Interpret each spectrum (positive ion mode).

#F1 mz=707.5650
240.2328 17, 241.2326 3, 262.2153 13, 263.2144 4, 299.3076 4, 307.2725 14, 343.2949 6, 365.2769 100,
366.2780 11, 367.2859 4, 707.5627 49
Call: Ion formula C38H76N4NaO6+; adduct and structure open. RT = 4.6 min

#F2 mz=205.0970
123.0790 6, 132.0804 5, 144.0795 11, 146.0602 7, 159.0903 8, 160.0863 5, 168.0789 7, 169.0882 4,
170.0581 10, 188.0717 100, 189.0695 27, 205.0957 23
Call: [M+H]+ of C11H12N2O2: Tryptophan, NC(Cc1c[nH]c2ccccc12)C(=O)O. RT = 0.8 min.
Ranked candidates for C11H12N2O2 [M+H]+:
- Tryptophan, NC(Cc1c[nH]c2ccccc12)C(=O)O 91%
- not listed 9%

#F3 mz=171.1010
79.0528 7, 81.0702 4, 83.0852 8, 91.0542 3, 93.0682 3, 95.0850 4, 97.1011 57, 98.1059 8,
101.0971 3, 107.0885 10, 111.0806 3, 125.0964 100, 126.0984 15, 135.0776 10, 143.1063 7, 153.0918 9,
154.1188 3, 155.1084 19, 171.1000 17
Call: Fragments: 153.0918 C9H13O2+, 125.0964 C8H13O+, 97.1011 C7H13+, 83.0852 C6H11+. Ion formula C9H15O3+; adduct and structure open. RT = 3.1 min

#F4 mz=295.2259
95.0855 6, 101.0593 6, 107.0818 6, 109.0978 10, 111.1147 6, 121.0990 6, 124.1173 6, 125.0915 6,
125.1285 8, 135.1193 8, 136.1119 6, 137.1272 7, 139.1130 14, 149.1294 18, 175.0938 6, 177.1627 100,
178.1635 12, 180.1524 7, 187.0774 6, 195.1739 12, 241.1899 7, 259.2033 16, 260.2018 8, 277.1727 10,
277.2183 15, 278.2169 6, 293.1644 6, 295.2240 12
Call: Fragment formulas: 259.2033 C18H27O+, 195.1739 C13H23O+, 177.1627 C13H21+. Ion formula C18H31O3+; adduct and structure open. RT = 4.7 min

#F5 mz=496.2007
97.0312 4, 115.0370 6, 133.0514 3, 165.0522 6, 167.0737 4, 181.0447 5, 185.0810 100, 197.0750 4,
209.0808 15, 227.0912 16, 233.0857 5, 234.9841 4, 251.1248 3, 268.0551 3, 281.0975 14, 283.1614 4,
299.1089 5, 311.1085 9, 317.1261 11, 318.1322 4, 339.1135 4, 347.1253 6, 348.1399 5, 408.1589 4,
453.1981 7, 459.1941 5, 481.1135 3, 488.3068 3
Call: Likely formula C20H30O13 ([M+NH4]+, ion C20H34NO13+). RT = 2.3 min.
Ranked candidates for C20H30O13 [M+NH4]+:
- Kelampayoside A, COc1cc(OC2OC(COC3OCC(O)(CO)C3O)C(O)C(O)C2O)cc(OC)c1OC 14%
- COc1cc(OC2OC(COC3OCC(O)C(O)C3O)C(O)C(O)C2O)cc(OC)c1OC 4%
- not listed 82%

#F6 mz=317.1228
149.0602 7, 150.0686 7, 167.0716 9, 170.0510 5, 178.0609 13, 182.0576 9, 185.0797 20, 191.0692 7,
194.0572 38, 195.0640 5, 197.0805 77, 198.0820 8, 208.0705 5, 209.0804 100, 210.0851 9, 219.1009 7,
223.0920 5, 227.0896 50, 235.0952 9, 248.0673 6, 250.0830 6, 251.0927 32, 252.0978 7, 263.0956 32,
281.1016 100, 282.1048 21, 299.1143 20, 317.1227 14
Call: Ion formula C14H21O8+; adduct and structure open. Possibly formed in the source. RT = 2.3 min

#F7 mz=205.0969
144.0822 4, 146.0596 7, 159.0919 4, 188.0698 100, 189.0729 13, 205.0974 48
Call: Ion formula C11H13N2O2+; adduct and structure open. Likely class: Indoles and derivatives. RT = 1.4 min

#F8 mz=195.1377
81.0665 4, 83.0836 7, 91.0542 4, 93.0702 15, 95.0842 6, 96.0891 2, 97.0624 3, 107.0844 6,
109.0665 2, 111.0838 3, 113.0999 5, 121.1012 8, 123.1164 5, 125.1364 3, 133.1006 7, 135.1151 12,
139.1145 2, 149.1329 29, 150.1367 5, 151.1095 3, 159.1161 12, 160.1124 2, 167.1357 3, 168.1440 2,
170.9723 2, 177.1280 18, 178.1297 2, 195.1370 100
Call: Fragment formulas: 177.1280 C12H17O+, 149.1329 C11H17+. Ion formula C12H19O2+; adduct and structure open. RT = 4.2 min

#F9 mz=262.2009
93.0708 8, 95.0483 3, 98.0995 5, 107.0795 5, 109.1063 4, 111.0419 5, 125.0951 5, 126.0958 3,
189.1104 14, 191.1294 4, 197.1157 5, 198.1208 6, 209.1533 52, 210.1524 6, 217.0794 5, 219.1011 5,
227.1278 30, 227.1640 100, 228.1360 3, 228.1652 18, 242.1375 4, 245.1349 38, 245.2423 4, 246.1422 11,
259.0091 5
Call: Likely formula C13H24O4 ([M+NH4]+, ion C13H28NO4+). RT = 3.0 min

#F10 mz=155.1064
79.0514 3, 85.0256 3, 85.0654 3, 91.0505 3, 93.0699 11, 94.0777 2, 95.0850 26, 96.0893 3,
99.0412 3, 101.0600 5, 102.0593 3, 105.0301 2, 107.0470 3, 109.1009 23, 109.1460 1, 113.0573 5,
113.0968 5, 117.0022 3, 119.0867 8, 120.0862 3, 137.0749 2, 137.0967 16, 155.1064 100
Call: Ion formula C9H15O2+; adduct and structure open. RT = 3.6 min

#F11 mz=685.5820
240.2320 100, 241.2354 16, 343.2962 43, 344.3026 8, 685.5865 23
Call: Ion formula C38H77N4O6+; adduct and structure open. RT = 4.7 min.
Ranked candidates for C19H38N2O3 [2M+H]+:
- Lauramidopropyl betaine, CCCCCCCCCCCC(=O)NCCC[N+](C)(C)CC(=O)[O-] 30%
- not listed 70%

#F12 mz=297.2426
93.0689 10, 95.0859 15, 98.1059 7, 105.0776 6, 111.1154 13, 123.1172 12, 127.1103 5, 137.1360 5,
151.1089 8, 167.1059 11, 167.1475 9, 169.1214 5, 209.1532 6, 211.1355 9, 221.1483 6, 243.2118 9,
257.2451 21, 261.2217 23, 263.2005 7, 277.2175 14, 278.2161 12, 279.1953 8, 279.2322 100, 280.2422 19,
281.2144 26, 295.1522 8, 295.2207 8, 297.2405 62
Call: Ion formula C18H33O3+; adduct and structure open. RT = 5.3 min

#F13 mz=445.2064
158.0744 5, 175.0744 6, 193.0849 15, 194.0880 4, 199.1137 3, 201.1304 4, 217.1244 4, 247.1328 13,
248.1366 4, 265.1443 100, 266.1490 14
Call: Peaks explained: 265.1443 C15H21O4+, 247.1328 C15H19O3+, 193.0849 C11H13O3+. C21H32O10, [M+H]+: CC(C=CC1(O)C2(C)COC1(C)CC(OC1OC(CO)C(O)C(O)C1O)C2)=CC(=O)O or an isomer (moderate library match). RT = 2.5 min

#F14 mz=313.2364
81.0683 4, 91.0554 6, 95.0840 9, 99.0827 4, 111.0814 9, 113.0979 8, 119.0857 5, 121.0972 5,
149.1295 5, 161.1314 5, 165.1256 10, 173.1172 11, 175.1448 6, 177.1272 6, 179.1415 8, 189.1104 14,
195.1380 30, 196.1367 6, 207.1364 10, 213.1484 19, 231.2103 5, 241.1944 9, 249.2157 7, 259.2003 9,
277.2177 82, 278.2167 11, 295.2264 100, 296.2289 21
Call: Fragments: 295.2264 C18H31O3+, 277.2177 C18H29O2+. Ion formula C18H33O4+; adduct and structure open. RT = 4.2 min

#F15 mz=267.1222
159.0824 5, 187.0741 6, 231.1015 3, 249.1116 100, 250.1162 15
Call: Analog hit: Citrinin | CC1=c2c(C)c(O)c(C(=O)O)c(O)c2=COC1C | [M+H]+ | delta +16.0313 | +CH4. Formula C14H18O5, [M+H]+. The link is tentative. RT = 2.9 min

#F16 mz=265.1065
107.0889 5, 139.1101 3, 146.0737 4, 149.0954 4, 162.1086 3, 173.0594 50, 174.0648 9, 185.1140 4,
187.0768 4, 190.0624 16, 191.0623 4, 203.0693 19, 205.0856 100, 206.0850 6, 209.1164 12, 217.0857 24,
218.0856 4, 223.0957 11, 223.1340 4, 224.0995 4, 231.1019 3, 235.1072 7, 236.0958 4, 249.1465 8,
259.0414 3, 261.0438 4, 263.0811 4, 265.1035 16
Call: Ion formula C14H17O5+; adduct and structure open. RT = 3.1 min

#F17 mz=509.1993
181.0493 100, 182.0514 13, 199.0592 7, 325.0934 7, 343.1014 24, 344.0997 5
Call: Likely formula C25H32O11 ([M+H]+, ion C25H33O11+). Likely class: Tannins. RT = 3.3 min

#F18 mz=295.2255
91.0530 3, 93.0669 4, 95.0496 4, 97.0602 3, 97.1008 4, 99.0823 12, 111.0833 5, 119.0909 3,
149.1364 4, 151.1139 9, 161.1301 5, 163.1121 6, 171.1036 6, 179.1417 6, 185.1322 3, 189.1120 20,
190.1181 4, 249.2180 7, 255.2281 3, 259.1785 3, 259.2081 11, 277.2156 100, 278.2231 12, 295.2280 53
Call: Fragment formulas: 277.2156 C18H29O2+, 179.1417 C12H19O+, 163.1121 C11H15O+. Likely formula C18H30O3 ([M+H]+, ion C18H31O3+). RT = 4.2 min

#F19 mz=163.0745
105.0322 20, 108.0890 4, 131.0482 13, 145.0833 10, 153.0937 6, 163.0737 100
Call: Likely formula C10H10O2 ([M+H]+, ion C10H11O2+). RT = 4.0 min.
Ranked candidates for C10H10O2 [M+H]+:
- Allyl benzoate, C=CCOC(=O)c1ccccc1 32%
- Benzoylacetone, CC(=O)CC(=O)c1ccccc1 5%
- 1-(7-methoxycyclohepta-1,3,4,6-tetraen-1-yl)ethanone, COC1=CC=C=CC=C1C(C)=O 4%
- not listed 59%

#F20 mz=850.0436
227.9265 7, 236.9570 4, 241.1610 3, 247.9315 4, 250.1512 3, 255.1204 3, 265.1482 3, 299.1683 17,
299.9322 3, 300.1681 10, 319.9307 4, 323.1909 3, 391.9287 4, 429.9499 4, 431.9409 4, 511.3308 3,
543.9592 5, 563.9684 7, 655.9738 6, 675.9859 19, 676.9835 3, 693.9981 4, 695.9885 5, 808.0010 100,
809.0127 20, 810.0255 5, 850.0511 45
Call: No confident match or formula. RT = 5.4 min

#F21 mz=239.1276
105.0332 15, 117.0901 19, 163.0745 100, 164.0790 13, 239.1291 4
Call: Likely formula C13H18O4 ([M+H]+, ion C13H19O4+). RT = 4.1 min.
Ranked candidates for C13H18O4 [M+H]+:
- 1-(2-hydroxypropoxy)propan-2-yl benzoate, CC(O)COCC(C)OC(=O)c1ccccc1 30%
- 3-(3-hydroxypropoxy)propyl benzoate, O=C(OCCCOCCCO)c1ccccc1 12%
- 2-(2-hydroxypropoxy)propyl benzoate, CC(O)COC(C)COC(=O)c1ccccc1 6%
- 1-(1-hydroxypropan-2-yloxy)propan-2-yl benzoate, CC(CO)OCC(C)OC(=O)c1ccccc1 6%
- 2-(1-hydroxypropan-2-yloxy)propyl benzoate, CC(CO)OC(C)COC(=O)c1ccccc1 3%
- not listed 43%

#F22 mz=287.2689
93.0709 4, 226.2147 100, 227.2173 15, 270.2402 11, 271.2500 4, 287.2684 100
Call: Likely formula C16H34N2O2 ([M+H]+, ion C16H35N2O2+). RT = 4.6 min.
Ranked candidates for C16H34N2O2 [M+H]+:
- N-[2-(2-hydroxyethylamino)ethyl]dodecanamide, CCCCCCCCCCCC(=O)NCCNCCO 47%
- N-(2-aminoethyl)-N-(2-hydroxyethyl)dodecanamide, CCCCCCCCCCCC(=O)N(CCN)CCO 5%
- not listed 48%

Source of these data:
Sample origin: Homo sapiens
MS platform: maXis
Preparation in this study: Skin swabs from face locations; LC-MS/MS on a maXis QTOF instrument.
Time: day 1, 8 hours after first use
Treatment: Colgate facial cleanser
Material: facial skin swab
Dataset: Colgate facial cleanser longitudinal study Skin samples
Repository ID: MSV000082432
